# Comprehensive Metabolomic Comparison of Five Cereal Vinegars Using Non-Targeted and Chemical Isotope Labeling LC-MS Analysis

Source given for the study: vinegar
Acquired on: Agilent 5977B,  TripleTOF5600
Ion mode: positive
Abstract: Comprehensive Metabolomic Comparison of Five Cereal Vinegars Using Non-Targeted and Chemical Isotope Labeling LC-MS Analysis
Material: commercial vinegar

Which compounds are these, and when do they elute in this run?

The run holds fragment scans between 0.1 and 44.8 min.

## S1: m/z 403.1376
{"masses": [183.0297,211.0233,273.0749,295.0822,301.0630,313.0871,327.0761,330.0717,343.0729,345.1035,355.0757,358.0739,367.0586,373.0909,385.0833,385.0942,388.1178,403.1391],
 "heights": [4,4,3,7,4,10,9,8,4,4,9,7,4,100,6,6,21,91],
 "ann": ["C8H7O5+","","","C14H15O7+","","C21H13O3+ (loss of H10O5)","","","","","","","","C19H17O8+ (loss of C2H6)","","","C20H20O8+•","C21H23O8+ (precursor)"]}
## S2: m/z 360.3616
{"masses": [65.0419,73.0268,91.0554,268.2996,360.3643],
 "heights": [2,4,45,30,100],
 "ann": ["","","C7H7+","C18H38N+ (loss of C7H8)","C25H46N+ (precursor)"]}
## S3: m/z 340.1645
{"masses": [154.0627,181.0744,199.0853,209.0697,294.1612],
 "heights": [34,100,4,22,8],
 "ann": ["C8H10O3+•","C9H11NO3+•","","","C18H20N3O+ (loss of CH2O2)"]}
## S4: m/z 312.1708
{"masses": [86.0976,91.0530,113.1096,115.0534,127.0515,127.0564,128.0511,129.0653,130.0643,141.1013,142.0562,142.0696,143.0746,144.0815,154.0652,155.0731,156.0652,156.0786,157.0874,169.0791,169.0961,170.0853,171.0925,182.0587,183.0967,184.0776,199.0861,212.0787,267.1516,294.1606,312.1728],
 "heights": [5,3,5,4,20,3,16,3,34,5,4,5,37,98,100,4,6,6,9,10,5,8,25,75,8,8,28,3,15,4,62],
 "ann": ["C5H12N+","","","","C5H7N2O2+","","","","C9H8N+","C7H13N2O+","","","","C10H10N+","C11H8N+","","","","","","","","C11H11N2+","","","","C12H11N2O+","","C17H19N2O+ (loss of CH3NO)","","C18H22N3O2+ (precursor)"]}
## S5: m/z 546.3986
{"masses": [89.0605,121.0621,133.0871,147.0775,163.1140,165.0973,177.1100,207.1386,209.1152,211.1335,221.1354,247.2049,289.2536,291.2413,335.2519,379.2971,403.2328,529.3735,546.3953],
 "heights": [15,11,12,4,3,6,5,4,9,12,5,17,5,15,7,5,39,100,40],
 "ann": ["","","","","","","","","","C12H19O3+","","C17H27O+","C20H33O+","","","","C20H35O8+","C29H53O8+ (loss of NH3)","C29H56NO8+ (precursor)"]}
## S6: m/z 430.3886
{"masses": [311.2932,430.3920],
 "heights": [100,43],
 "ann": ["C20H39O2+","C25H52NO4+ (precursor)"]}
## S7: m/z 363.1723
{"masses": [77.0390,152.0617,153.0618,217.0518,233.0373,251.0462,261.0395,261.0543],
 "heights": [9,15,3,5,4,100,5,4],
 "ann": ["C6H5+","C12H8+•","","","C12H10O3P+","C12H12O4P+","",""]}
## S8: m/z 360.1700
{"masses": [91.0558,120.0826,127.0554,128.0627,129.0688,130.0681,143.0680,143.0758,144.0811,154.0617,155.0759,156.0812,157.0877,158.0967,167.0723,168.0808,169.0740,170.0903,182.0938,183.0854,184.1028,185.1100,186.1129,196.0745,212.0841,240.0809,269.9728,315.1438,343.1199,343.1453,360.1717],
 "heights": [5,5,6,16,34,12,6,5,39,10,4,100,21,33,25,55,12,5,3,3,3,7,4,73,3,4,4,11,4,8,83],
 "ann": ["","","C10H7+","C10H8+•","","","","","C10H10N+","C6H8N3O2+","","C11H10N+","C11H11N+•","C11H12N+","C12H9N+•","C12H10N+","","","","","","","","","","","","","","C22H19N2O2+ (loss of NH3)","C22H22N3O2+ (precursor)"]}
## S9: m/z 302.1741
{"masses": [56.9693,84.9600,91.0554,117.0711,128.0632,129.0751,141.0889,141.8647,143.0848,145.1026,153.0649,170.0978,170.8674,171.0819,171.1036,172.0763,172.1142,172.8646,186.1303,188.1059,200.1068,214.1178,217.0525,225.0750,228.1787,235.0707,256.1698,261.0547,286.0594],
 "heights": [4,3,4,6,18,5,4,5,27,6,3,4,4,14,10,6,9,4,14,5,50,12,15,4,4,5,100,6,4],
 "ann": ["","","C7H7+","C9H9+","C10H8+•","","","","C11H11+","C11H13+","","C12H12N+","","C12H11O+","","C11H10NO+","","","","","C13H14NO+","","","","","","C17H22NO+ (loss of CH2O2)","",""]}
## S10: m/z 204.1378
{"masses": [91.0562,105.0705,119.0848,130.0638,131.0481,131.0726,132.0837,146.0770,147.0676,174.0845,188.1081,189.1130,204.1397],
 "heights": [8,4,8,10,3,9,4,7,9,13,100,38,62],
 "ann": ["","","C9H11+ (loss of C4H7NO)","","","","","","","","C12H14NO+ (loss of CH4)","","C13H18NO+ (precursor)"]}
## S11: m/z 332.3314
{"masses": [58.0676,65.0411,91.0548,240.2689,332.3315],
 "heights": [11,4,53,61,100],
 "ann": ["","","C7H7+","C16H34N+ (loss of C7H8)","C23H42N+ (precursor)"]}
## S12: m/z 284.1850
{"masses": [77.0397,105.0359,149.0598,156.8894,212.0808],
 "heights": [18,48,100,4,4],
 "ann": ["C6H5+","","C9H9O2+","",""]}
## S13: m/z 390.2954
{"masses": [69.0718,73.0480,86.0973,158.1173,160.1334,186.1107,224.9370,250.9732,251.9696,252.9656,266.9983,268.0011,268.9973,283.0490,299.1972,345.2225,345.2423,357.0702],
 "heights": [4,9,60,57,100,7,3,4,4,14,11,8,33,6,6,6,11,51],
 "ann": ["","","C5H12N+","C8H16NO2+","C8H18NO2+","","","","","","","","","","","","",""]}
## S14: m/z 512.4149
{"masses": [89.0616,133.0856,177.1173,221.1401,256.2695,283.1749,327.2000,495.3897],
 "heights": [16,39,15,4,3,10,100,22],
 "ann": ["","C6H13O3+","","C10H21O5+","","C12H27O7+","C14H31O8+","C26H55O8+ (loss of NH3)"]}
## S15: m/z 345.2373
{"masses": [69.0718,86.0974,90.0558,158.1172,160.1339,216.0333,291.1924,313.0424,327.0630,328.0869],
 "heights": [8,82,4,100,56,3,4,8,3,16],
 "ann": ["","C5H12N+","","C8H16NO2+","C8H18NO2+","","C13H27N2O5+ (loss of C4H6)","","",""]}
## S16: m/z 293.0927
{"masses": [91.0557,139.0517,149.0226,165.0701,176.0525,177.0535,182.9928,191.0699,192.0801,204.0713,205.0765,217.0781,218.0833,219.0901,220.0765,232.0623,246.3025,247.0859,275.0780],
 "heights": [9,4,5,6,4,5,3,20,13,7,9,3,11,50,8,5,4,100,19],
 "ann": ["","","C8H5O3+","C13H9+","","","","","C14H10N+","","C14H9N2+ (loss of C3H4O3)","","C15H10N2+•","","C15H10NO+ (loss of C2H3NO2)","","","C16H11N2O+ (loss of CH2O2)",""]}
## S17: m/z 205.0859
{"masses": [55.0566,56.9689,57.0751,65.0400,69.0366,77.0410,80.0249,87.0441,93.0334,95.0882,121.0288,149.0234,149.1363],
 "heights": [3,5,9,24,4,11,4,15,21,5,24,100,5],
 "ann": ["","","","","","","","C4H7O2+","C6H5O+","","C7H5O2+ (loss of C5H8O)","C8H5O3+ (loss of C4H8)",""]}

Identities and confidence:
S1 (403.1376): Ion C21H23O8+, likely [M+H]+ of C21H22O8; structure open. Class: Flavonoids. Retention time: 23.0 min.
Possible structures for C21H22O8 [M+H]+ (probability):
Nobiletin, COc1ccc(-c2cc(=O)c3c(OC)c(OC)c(OC)c(OC)c3o2)cc1OC (0.10)
COc1ccc(OC)c(-c2cc(=O)c3c(OC)c(OC)c(OC)c(OC)c3o2)c1 (0.06)
Hexamethylquercetagetin, COc1ccc(-c2oc3cc(OC)c(OC)c(OC)c3c(=O)c2OC)cc1OC (0.05)
none of these (0.79)
S2 (360.3616): Composition C25H46N+; not identified further. Class: Benzene and substituted derivatives. (p = 1.00). Retention time: 32.2 min.
S3 (340.1645): Ion C19H22N3O3+, likely [M+H]+ of C19H21N3O3; structure open. Retention time: 21.2 min.
Possible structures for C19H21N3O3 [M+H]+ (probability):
Cc1nc(C(=O)NC(CC(C)C)C(=O)O)cc2c1[nH]c1ccccc12 (0.07)
CCC(C)C(NC(=O)c1cc2c([nH]c3ccccc32)c(C)n1)C(=O)O (0.07)
none of these (0.86)
S4 (312.1708): Composition C18H22N3O2+; not identified further. Retention time: 20.2 min.
S5 (546.3986): Ion C29H56NO8+, likely [M+NH4]+ of C29H52O8; structure open. Class: Benzene and substituted derivatives. Retention time: 31.8 min.
Possible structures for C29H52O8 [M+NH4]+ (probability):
CCCCCCC(C)(C)c1ccc(OCCOCCOCCOCCOCCOCCOCCO)cc1 (0.31)
CCCCCCCCCc1ccc(OCCOCCOCCOCCOCCOCCOCCO)cc1 (0.15)
CCC(C)CCC(CC)c1ccc(OCCOCCOCCOCCOCCOCCOCCO)cc1 (0.05)
CC(C)CCCCCCc1ccc(OCCOCCOCCOCCOCCOCCOCCO)cc1 (0.04)
none of these (0.45)
S6 (430.3886): Composition C25H52NO4+; not identified further. Retention time: 32.3 min.
S7 (363.1723): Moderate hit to 2-Ethylhexyl diphenyl phosphate, c1ccccc1OP(=O)(OCC(CC)CCCC)Oc1ccccc1; C20H27O4P as [M+H]+. The formula is firmer than the structure. Belongs to Organic acids and derivatives > Organic phosphoric acids and derivatives. Retention time: 32.8 min.
S8 (360.1700): Ion C22H22N3O2+, likely [M+H]+ of C22H21N3O2; structure open. Class: Indoles and derivatives. (p = 0.97). Retention time: 20.2 min.
Possible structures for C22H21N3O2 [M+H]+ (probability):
Cc1ccc(N2CC(=O)N3C(Cc4c([nH]c5ccccc45)C3C)C2=O)cc1 (0.10)
none of these (0.90)
S9 (302.1741): Ion C18H24NO3+, likely [M+H]+ of C18H23NO3; structure open. Class: Carboxylic acids and derivatives. Retention time: 25.5 min.
S10 (204.1378): Composition C13H18NO+; not identified further. This ion alone may not settle the call. Retention time: 29.6 min.
S11 (332.3314): [M]+ of C23H42N: Benzyl-dimethyl-tetradecylammonium, CCCCCCCCCCCCCC[N+](C)(C)Cc1ccccc1, or an isomer much like it. Class: Benzene and substituted derivatives. (p = 0.96). Retention time: 31.1 min.
Possible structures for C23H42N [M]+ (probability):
Benzyl-dimethyl-tetradecylammonium, CCCCCCCCCCCCCC[N+](C)(C)Cc1ccccc1 (0.96)
none of these (0.04)
S12 (284.1850): Composition C15H26NO4+; not identified further. Retention time: 28.1 min.
S13 (390.2954): Ion C19H40N3O5+, likely [M+NH4]+ of C19H36N2O5; structure open. Class: Carboxylic acids and derivatives. (p = 0.93). Retention time: 20.7 min.
S14 (512.4149): Ion C26H58NO8+, likely [M+NH4]+ of C26H54O8; structure open. Class: Organooxygen compounds. (p = 0.97). Retention time: 32.2 min.
Possible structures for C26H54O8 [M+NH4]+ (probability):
Dodecylheptaglycol, CCCCCCCCCCCCOCCOCCOCCOCCOCCOCCOCCO (0.18)
CCCCCCCCCCC(C)OCCOCCOCCOCCOCCOCCOCCO (in silico) (0.07)
CCCCCCCC(CCCC)OCCOCCOCCOCCOCCOCCOCCO (0.06)
none of these (0.69)
S15 (345.2373): Ion C17H33N2O5+, likely [M+H]+ of C17H32N2O5; structure open. (p = 0.96). Retention time: 20.7 min.
S16 (293.0927): Ion C17H13N2O3+, likely [M+H]+ of C17H12N2O3; structure open. Retention time: 20.0 min.
Possible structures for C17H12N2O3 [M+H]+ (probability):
O=C(O)Cc1c2ccccc2n2c1[nH]c(=O)c1ccccc12 (0.34)
Cc1ccc(-c2nc(C(=O)O)cc3c2[nH]c2ccccc23)o1 (in silico) (0.03)
none of these (0.63)
S17 (205.0859): Ion C12H13O3+, likely [M+H]+ of C12H12O3; structure open. (p = 1.00). Retention time: 30.9 min.
